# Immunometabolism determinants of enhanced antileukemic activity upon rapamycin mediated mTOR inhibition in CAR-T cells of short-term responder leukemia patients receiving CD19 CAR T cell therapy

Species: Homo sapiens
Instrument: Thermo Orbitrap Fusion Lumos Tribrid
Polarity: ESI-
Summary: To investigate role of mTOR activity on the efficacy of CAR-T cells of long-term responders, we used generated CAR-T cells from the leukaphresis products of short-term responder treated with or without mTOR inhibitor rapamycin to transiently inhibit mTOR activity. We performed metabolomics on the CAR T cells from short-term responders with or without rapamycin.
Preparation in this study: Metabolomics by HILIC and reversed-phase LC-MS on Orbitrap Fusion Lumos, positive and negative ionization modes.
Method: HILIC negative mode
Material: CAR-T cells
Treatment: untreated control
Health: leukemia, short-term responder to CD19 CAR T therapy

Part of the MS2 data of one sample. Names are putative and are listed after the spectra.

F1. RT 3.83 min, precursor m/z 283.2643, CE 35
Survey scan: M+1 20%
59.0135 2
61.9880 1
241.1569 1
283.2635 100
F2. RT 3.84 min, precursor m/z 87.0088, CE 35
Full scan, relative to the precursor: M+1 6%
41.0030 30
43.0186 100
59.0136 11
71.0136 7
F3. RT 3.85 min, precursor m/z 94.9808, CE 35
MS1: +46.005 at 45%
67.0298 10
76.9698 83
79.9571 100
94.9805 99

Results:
F1 (283.2643): Ion formula C18H35O2-; adduct and structure open. Confidence 1.00.
Peak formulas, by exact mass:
  283.2635: precursor
  59.0135: C2H3O2-
F2 (87.0088): Ion formula C3H3O3-; adduct and structure open. Confidence 1.00.
Peak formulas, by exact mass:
  59.0136: C2H3O2-
  43.0186: C2H3O-
  41.0030: C2HO-
F3 (94.9808): Ion formula CH3O3S-; adduct and structure open. Possibly formed in the source.
Peak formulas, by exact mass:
  94.9805: precursor
  76.9698: CHO2S-
